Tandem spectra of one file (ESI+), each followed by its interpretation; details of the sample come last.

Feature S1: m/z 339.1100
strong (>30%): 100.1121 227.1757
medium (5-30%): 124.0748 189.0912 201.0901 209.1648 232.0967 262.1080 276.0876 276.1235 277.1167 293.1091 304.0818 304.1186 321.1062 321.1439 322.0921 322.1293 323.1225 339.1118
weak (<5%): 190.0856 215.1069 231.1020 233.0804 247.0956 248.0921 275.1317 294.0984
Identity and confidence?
Unknown. RT = 2.6 min

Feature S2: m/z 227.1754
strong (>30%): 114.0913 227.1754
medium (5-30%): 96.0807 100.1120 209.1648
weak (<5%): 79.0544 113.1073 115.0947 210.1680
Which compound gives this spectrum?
Ion formula C12H23N2O2+; adduct and structure open. (p = 0.99). RT = 2.3 min.
Fragment ions: 227.1754 C12H23N2O2+ precursor | 209.1648 C12H21N2O+ (H2O lost) | 114.0913 C6H12NO+ | 113.1073 C6H13N2+ | 100.1120 C6H14N+ | 96.0807 C6H10N+ | 79.0544 C6H7+

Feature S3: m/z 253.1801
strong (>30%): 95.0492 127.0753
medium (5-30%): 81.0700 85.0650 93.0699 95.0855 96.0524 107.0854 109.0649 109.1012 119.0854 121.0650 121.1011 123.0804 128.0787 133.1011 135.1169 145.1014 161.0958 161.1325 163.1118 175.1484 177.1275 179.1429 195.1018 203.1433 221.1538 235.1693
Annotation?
Ion formula C15H25O3+; adduct and structure open. (p = 1.00). RT = 8.8 min.
Fragment ions: 235.1693 C15H23O2+ (H2O lost) | 221.1538 C14H21O2+ (CH4O lost) | 203.1433 C14H19O+ (CH6O2 lost) | 195.1018 C11H15O3+ (C4H10 lost) | 179.1429 C12H19O+ (C3H6O2 lost) | 177.1275 C12H17O+ (C3H8O2 lost) | 175.1484 C13H19+ (C2H6O3 lost) | 163.1118 C11H15O+ (C4H10O2 lost) | 161.1325 C12H17+ (C3H8O3 lost) | 135.1169 C10H15+ | 133.1011 C10H13+ | 127.0753 C7H11O2+ | 123.0804 C8H11O+ | 121.1011 C9H13+ | 121.0650 C8H9O+ | 119.0854 C9H11+ | 109.1012 C8H13+ | 109.0649 C7H9O+ | 107.0854 C8H11+ | 95.0855 C7H11+ | 95.0492 C6H7O+ | 93.0699 C7H9+ | 85.0650 C5H9O+ | 81.0700 C6H9+

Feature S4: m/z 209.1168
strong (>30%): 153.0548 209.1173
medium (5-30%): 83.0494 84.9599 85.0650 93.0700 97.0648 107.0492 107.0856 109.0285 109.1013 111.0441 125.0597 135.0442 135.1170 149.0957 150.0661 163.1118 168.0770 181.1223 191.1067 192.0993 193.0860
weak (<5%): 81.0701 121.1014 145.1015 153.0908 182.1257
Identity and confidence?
Ion formula C12H17O3+; adduct and structure open. (p = 0.99). RT = 9.2 min.
Fragment ions: 209.1173 C12H17O3+ precursor | 193.0860 C11H13O3+ (CH4 lost) | 191.1067 C12H15O2+ (H2O lost) | 181.1223 C11H17O2+ (CO lost) | 168.0770 C9H12O3+• | 163.1118 C11H15O+ (CH2O2 lost) | 153.0908 C9H13O2+ (C3H4O lost) | 153.0548 C8H9O3+ (C4H8 lost) | 149.0957 C10H13O+ (C2H4O2 lost) | 145.1015 C11H13+ (CH2O2 + H2O lost) | 135.1170 C10H15+ (C2H2O3 lost) | 135.0442 C8H7O2+ (C4H10O lost) | 125.0597 C7H9O2+ (C5H8O lost) | 121.1014 C9H13+ (C3H4O3 lost) | 111.0441 C6H7O2+ (C6H10O lost) | 109.1013 C8H13+ | 109.0285 C6H5O2+ | 107.0856 C8H11+ | 107.0492 C7H7O+ | 97.0648 C6H9O+ | 93.0700 C7H9+ | 85.0650 C5H9O+ | 83.0494 C5H7O+ | 81.0701 C6H9+

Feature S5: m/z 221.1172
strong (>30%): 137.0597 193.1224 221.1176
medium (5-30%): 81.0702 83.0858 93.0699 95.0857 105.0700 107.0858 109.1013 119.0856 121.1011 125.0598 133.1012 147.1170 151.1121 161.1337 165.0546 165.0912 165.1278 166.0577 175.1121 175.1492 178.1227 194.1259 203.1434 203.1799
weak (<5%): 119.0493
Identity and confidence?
Ion formula C13H17O3+; adduct and structure open. This ion alone may not settle the call. (p = 0.98). RT = 9.9 min.
Fragment ions: 221.1176 C13H17O3+ precursor | 193.1224 C12H17O2+ (CO lost) | 175.1121 C12H15O+ (CH2O2 lost) | 165.1278 C11H17O+ (C2O2 lost) | 165.0912 C10H13O2+ (C3H4O lost) | 165.0546 C9H9O3+ (C4H8 lost) | 151.1121 C10H15O+ (C3H2O2 lost) | 147.1170 C11H15+ (C2H2O3 lost) | 137.0597 C8H9O2+ (C5H8O lost) | 133.1012 C10H13+ (C3H4O3 lost) | 125.0598 C7H9O2+ (C6H8O lost) | 121.1011 C9H13+ | 119.0856 C9H11+ | 119.0493 C8H7O+ | 109.1013 C8H13+ | 107.0858 C8H11+ | 105.0700 C8H9+ | 95.0857 C7H11+ | 93.0699 C7H9+ | 83.0858 C6H11+ | 81.0702 C6H9+

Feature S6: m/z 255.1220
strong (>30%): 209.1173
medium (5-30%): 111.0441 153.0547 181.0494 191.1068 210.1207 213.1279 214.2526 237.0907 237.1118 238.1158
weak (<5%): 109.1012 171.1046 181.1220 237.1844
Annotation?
Tentative composition C13H19O5+. Possibly formed in the source. (p = 0.82). RT = 9.2 min.
Fragment ions: 237.1118 C13H17O4+ (H2O lost) | 209.1173 C12H17O3+ (CH2O2 lost) | 191.1068 C12H15O2+ (CH2O2 + H2O lost) | 181.1220 C11H17O2+ (C2H2O3 lost) | 181.0494 C9H9O4+ (C4H10O lost) | 153.0547 C8H9O3+ | 111.0441 C6H7O2+ | 109.1012 C8H13+

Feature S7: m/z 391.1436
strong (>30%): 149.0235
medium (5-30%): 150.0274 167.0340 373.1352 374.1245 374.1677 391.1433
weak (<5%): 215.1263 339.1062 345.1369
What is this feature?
Unknown. RT = 3.5 min

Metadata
Source given for the study: environmental samples
Instrument: Q Exactive
Preparation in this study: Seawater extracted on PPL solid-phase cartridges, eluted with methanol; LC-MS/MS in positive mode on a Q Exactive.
Method: positive mode
Extract: PPL solid-phase extraction
Material: seawater dissolved organic matter
Title: Marine DOM Hawaii K-Bay Survey
Repository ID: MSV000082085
